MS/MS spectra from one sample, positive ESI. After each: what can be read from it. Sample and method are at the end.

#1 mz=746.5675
strong (>30%): 184.074 605.549 [C39H73O4+ (C2H8NO4P lost)] 606.557 [C35H77NO4P+ (C6H4O4 lost)]
medium (5-30%): 95.086 [C7H11+] 97.101 [C7H13+] 111.120 136.068 163.149 264.267 [C18H34N+] 264.323 267.266 [C18H35O+] 279.195 [C17H27O3+] 295.227 [C18H31O3+] 295.290 308.292 [C20H38NO+] 340.289 343.317 [C21H43O3+] 367.293 [C19H44O4P+] 370.982 468.807 477.993 511.291 513.955 578.524 603.534 [C39H71O4+ (C2H10NO4P lost)] 607.551 634.638 705.529
-> Ion formula C41H81NO8P+; adduct and structure open. Likely class: Glycerophospholipids. Retention time: 136 s.

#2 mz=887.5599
strong (>30%): 283.017 341.304 [C21H41O3+] 627.534 [C41H71O4+] 628.539
medium (5-30%): 105.073 112.119 123.116 [C9H15+] 133.100 [C10H13+] 161.131 [C12H17+] 187.107 203.177 204.180 267.265 269.233 287.238 [C20H31O+] 317.056 339.291 [C21H39O3+] 342.306 343.899 344.264 361.271 [C23H37O3+] 395.311 603.535 [C39H71O4+] 605.547 [C39H73O4+] 606.552 623.690 629.544 630.544
-> C47H84O13P+; most likely C47H83O13P as [M+H]+. No structure assigned. Retention time: 136 s.

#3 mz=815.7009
strong (>30%): 184.074
medium (5-30%): 185.076 207.999 [C5H7NO6P+] 629.550 630.553 631.565 632.573 [C37H79NO4P+ (C10H17NO2 lost)] 633.582
weak (<5%): 109.100 123.117 125.000 155.010 163.151 339.294 341.307 342.306 352.285 352.319 552.507 605.550 627.534 628.534 634.588 673.607 812.540 815.698 [C47H96N2O6P+ precursor]
-> sphingomyelin; SM 42:1;O2; C47H95N2O6P; [M+H]+. Only the total of carbons and double bonds is known. Retention time: 384 s.

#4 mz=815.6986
strong (>30%): 184.074
medium (5-30%): 185.076 629.550 630.554 [C37H77NO4P+ (C10H19NO2 lost)] 631.562
weak (<5%): 124.998 207.998 341.301 367.323 627.534 632.565 633.580
-> Fragments are those of a sphingomyelin. Mass fits SM 42:1;O2, C47H95N2O6P, as [M+H]+. Retention time: 397 s.

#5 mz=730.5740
strong (>30%): 339.289 [C21H39O3+] 340.292 392.291
medium (5-30%): 95.092 97.099 109.104 175.153 184.071 220.816 245.234 264.273 265.253 [C18H33O+] 294.314 [C20H40N+] 302.176 [C18H24NO3+] 307.297 [C21H39O+] 313.264 330.047 338.277 341.305 [C21H41O3+] 368.340 374.080 515.247 524.060 529.366 [C29H54O6P+] 587.027 589.563 [C36H78O3P+ (C5H3NO4 lost)] 591.572 [C39H75O3+ (C2H6NO4P lost)] 592.574
-> Ion formula C41H81NO7P+; adduct and structure open. Likely class: Glycerophospholipids. Retention time: 439 s.

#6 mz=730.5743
strong (>30%): 339.289 [C21H39O3+]
medium (5-30%): 97.069 107.086 [C8H11+] 121.101 [C9H13+] 124.997 125.097 150.134 151.117 178.168 184.074 191.175 204.095 307.303 337.271 [C21H37O3+] 340.292 341.303 [C21H41O3+] 362.828 369.323 392.288 436.732 438.820 453.383 475.867 589.551 [C39H73O3+ (C2H8NO4P lost)] 591.563 591.663 592.579 608.525
-> Ion formula C41H81NO7P+; adduct and structure open. Likely class: Glycerophospholipids. Retention time: 441 s.

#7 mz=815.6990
strong (>30%): 184.073 [C5H15NO4P+]
medium (5-30%): 185.077 207.999 [C5H7NO6P+] 629.548 630.555 [C37H77NO4P+ (C10H19NO2 lost)] 631.566 633.578
weak (<5%): 95.086 104.104 121.105 124.996 138.058 155.006 186.077 265.253 341.307 352.282 354.292 376.275 377.280 606.551 627.543 628.535 632.570 634.581 673.618 674.614
-> SM 42:1;O2, C47H95N2O6P, [M+H]+; sphingomyelin by its class-specific fragments. Retention time: 459 s.

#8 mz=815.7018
strong (>30%): 184.073 [C5H15NO4P+]
medium (5-30%): 185.077 207.998 341.310 627.533 629.546 630.551 631.561 632.567 633.580
weak (<5%): 109.103 132.045 137.129 177.100 268.264 323.009 373.683 378.177 391.221 398.148 449.307 504.339 632.903 644.032 675.585 695.796 813.524 815.698 [C47H96N2O6P+ precursor]
-> [M+H]+ of SM 42:1;O2, C47H95N2O6P (rule-based lipid annotation). Sum composition; the individual chains are not resolved. Retention time: 612 s.

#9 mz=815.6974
strong (>30%): 184.073 [C5H15NO4P+]
medium (5-30%): 104.107 [C5H14NO+] 107.083 185.078 207.998 627.534 629.549 630.548 631.562 632.562 633.576
weak (<5%): 91.055 109.099 123.122 124.995 133.098 [C5H13N2O2+] 143.016 184.103 267.285 276.836 293.282 [C20H37O+] 341.311 433.183 459.251 542.733 628.562 629.622 815.688
-> SM 42:1;O2, C47H95N2O6P, [M+H]+; sphingomyelin by its class-specific fragments. Retention time: 613 s.

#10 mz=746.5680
strong (>30%): 184.073 [C5H15NO4P+] 605.548 [C39H73O4+ (C2H8NO4P lost)] 606.552 [C35H77NO4P+ (C6H4O4 lost)]
medium (5-30%): 101.076 107.085 [C8H11+] 109.099 123.116 [C9H15+] 124.998 125.095 [C8H13O+] 135.116 [C10H15+] 152.150 165.136 247.240 [C18H31+] 265.249 295.311 313.277 339.287 [C21H39O3+] 341.306 365.414 [C26H53+] 421.313 426.272 549.119 563.533 574.893 577.520 [C37H69O4+ (C4H12NO4P lost)] 603.530 [C39H71O4+ (C2H10NO4P lost)] 604.538 [C35H75NO4P+ (C6H6O4 lost)] 607.563 [C39H75O4+ (C2H6NO4P lost)]
-> Ion formula C41H81NO8P+; adduct and structure open. Retention time: 639 s.

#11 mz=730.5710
strong (>30%): 339.287 [C21H39O3+]
medium (5-30%): 97.100 [C7H13+] 135.115 [C10H15+] 144.976 184.073 [C5H15NO4P+] 219.004 [C7H8O6P+] 247.234 266.260 280.272 294.317 [C20H40N+] 295.312 307.297 [C21H39O+] 308.308 337.272 [C21H37O3+] 338.274 340.291 341.302 [C21H41O3+] 392.287 393.295 587.548 [C36H76O3P+ (C5H5NO4 lost)] 589.549 590.562 [C35H77NO3P+ (C6H4O4 lost)] 591.576 727.679
weak (<5%): 122.111 126.068 137.132 [C10H17+] 588.551
-> Ion formula C41H81NO7P+; adduct and structure open. Retention time: 655 s.

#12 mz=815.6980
strong (>30%): 184.073 [C5H15NO4P+] 629.549
medium (5-30%): 109.101 [C8H13+] 134.068 134.098 135.122 185.071 205.098 [C9H18O3P+] 226.119 [C8H21NO4P+] 250.113 273.026 308.954 401.216 441.242 503.826 534.122 535.312 547.788 556.081 577.107 582.041 602.947 622.035 630.544 631.561 652.094 691.492 740.688
-> Fragments are those of a sphingomyelin. Mass fits SM 42:1;O2, C47H95N2O6P, as [M+H]+. Sum composition; the individual chains are not resolved. Retention time: 715 s.

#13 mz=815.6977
strong (>30%): 184.074
medium (5-30%): 95.086 [C7H11+] 109.099 121.105 133.096 [C5H13N2O2+] 177.124 [C7H17N2O3+] 184.108 [C6H19NO3P+] 185.077 186.078 208.000 [C5H7NO6P+] 216.076 [C9H15NO3P+] 216.983 221.140 266.259 321.329 339.280 341.305 342.029 376.285 [C23H38NO3+] 538.587 [C36H76NO+] 605.539 [C34H74N2O4P+] 623.035 629.547 629.641 630.547 631.564 633.575 815.702 [C47H96N2O6P+ precursor]
-> sphingomyelin; SM 42:1;O2; C47H95N2O6P; [M+H]+. Retention time: 851 s.

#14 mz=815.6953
strong (>30%): 184.074
medium (5-30%): 121.102 [C9H13+] 163.144 [C7H19N2O2+] 185.073 186.078 207.998 262.932 267.272 585.802 606.551 629.550 630.555 631.561 632.561 633.587 634.595 [C44H76NO+ (C3H20NO5P lost)] 673.608
weak (<5%): 120.965 125.128 184.107 268.261 [C17H34NO+] 293.289 352.278 451.733 622.028 627.547 [C38H76O4P+ (C9H20N2O2 lost)] 630.694 [C44H88N+ (C3H8NO6P lost)] 674.601
-> Level 3: SM 42:1;O2 | C47H95N2O6P | [M+H]+. Retention time: 853 s.

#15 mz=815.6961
strong (>30%): 184.073 [C5H15NO4P+]
medium (5-30%): 124.999 185.074 207.999 [C5H7NO6P+] 629.548 630.558 [C37H77NO4P+ (C10H19NO2 lost)] 631.566 632.570 633.579
weak (<5%): 91.054 104.107 145.043 145.106 155.183 183.170 186.075 204.091 209.003 264.267 265.247 341.307 352.281 363.293 605.543 606.545 628.533 726.505 815.697 [C47H96N2O6P+ precursor]
-> sphingomyelin; SM 42:1;O2; C47H95N2O6P; [M+H]+. Retention time: 861 s.

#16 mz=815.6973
strong (>30%): 184.073 [C5H15NO4P+]
medium (5-30%): 185.076 207.999 [C5H7NO6P+] 629.550 630.554 631.564 632.571 [C37H79NO4P+ (C10H17NO2 lost)] 633.582
weak (<5%): 104.108 247.245 265.256 267.264 282.280 339.288 [C21H39O3+] 341.298 354.294 363.293 378.305 380.326 421.260 474.355 552.501 605.546 627.531 627.545 628.543 674.613 815.706 [C47H96N2O6P+ precursor]
-> SM 42:1;O2, C47H95N2O6P, [M+H]+; sphingomyelin by its class-specific fragments. Retention time: 862 s.

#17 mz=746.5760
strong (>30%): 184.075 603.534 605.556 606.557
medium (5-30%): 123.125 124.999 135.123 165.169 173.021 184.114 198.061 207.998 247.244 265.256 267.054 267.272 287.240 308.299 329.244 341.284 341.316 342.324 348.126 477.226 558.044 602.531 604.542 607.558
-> Unassigned. Retention time: 884 s.

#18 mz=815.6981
strong (>30%): 184.073 [C5H15NO4P+]
medium (5-30%): 186.080 207.999 [C5H7NO6P+] 265.251 [C18H33O+] 341.298 353.285 [C25H37O+] 368.327 606.534 627.553 629.547 630.553 631.560 632.575 [C37H79NO4P+ (C10H17NO2 lost)] 633.583 634.581
weak (<5%): 93.071 95.084 [C7H11+] 144.064 149.132 [C11H17+] 171.180 208.033 241.938 274.098 275.277 289.306 290.260 435.872 605.545
-> SM 42:1;O2, C47H95N2O6P, [M+H]+; sphingomyelin by its class-specific fragments. Only the total of carbons and double bonds is known. Retention time: 941 s.

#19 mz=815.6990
strong (>30%): 184.073 [C5H15NO4P+]
medium (5-30%): 125.000 [C2H6O4P+] 151.144 207.996 210.004 267.272 341.303 [C21H41O3+] 627.535 629.544 630.547 631.564 632.568 633.575 673.610
weak (<5%): 56.901 95.084 [C7H11+] 123.124 133.103 147.128 185.075 264.266 [C18H34N+] 293.278 340.292 363.295 426.268 605.546 606.558 634.244
-> Level 3: SM 42:1;O2 | C47H95N2O6P | [M+H]+. Only the total of carbons and double bonds is known. Retention time: 943 s.

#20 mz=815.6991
strong (>30%): 184.074 631.556
medium (5-30%): 125.000 [C2H6O4P+] 135.112 [C5H15N2O2+] 185.076 207.999 [C5H7NO6P+] 264.264 339.282 341.303 [C21H41O3+] 352.287 369.337 605.554 606.562 627.537 629.552 630.546 632.568 633.581 634.580 812.533 815.701 [C47H96N2O6P+ precursor]
weak (<5%): 109.098 111.116 [C8H15+] 204.089 604.275 628.542 [C37H75NO4P+ (C10H21NO2 lost)] 658.174 705.149
-> sphingomyelin; SM 42:1;O2; C47H95N2O6P; [M+H]+. Sum composition; the individual chains are not resolved. Retention time: 1100 s.

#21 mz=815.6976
strong (>30%): 184.073 [C5H15NO4P+]
medium (5-30%): 95.083 121.100 [C9H13+] 185.075 207.995 267.271 339.288 [C21H39O3+] 606.559 [C35H77NO4P+] 627.527 629.545 630.549 631.562 632.569 [C37H79NO4P+ (C10H17NO2 lost)] 633.577 673.610 674.616 [C40H85NO4P+ (C7H11NO2 lost)]
weak (<5%): 109.101 124.998 163.149 186.079 340.293 352.285 354.300 426.950 552.497 605.552 634.589 815.695 [C47H96N2O6P+ precursor]
-> Lipid: SM 42:1;O2 (C47H95N2O6P, [M+H]+). Only the total of carbons and double bonds is known. Retention time: 1102 s.

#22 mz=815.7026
strong (>30%): 184.074
medium (5-30%): 185.076 208.000 [C5H7NO6P+] 605.547 629.552 630.554 [C37H77NO4P+ (C10H19NO2 lost)] 631.567 632.573 633.583 634.587
weak (<5%): 104.106 107.088 109.103 120.969 125.000 135.115 210.003 265.254 [C18H33O+] 267.270 339.292 340.291 341.308 627.540 628.537 629.672 673.614 674.616 815.704 [C47H96N2O6P+ precursor]
-> [M+H]+ of SM 42:1;O2, C47H95N2O6P (rule-based lipid annotation). Retention time: 1148 s.

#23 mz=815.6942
strong (>30%): 184.074
medium (5-30%): 93.069 [C7H9+] 135.112 [C5H15N2O2+] 207.997 216.190 245.990 264.275 267.271 286.843 339.289 342.314 [C24H40N+] 345.277 [C23H37O2+] 352.281 [C21H38NO3+] 462.302 514.177 524.951 558.601 605.550 606.551 627.529 629.555 630.552 631.562 632.562 633.579 638.938 673.600 688.662
-> Lipid: SM 42:1;O2 (C47H95N2O6P, [M+H]+). Sum composition; the individual chains are not resolved. Retention time: 1180 s.

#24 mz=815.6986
strong (>30%): 184.073 [C5H15NO4P+] 629.551 631.566
medium (5-30%): 120.970 124.125 127.153 128.150 133.064 [C9H9O+] 204.086 208.000 [C5H7NO6P+] 267.263 341.300 341.346 363.284 367.318 [C23H43O3+] 422.844 423.375 450.897 454.327 [C22H49NO6P+] 605.546 625.533 627.529 628.533 630.553 632.565 633.578 634.584 [C37H81NO4P+ (C10H15NO2 lost)] 673.605
-> Lipid: SM 42:1;O2 (C47H95N2O6P, [M+H]+). Only the total of carbons and double bonds is known. Retention time: 1182 s.

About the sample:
MS platform: maXis
Run details: run type: blank; method: aqueous extract, maXis
Title: Human dataset
Accession: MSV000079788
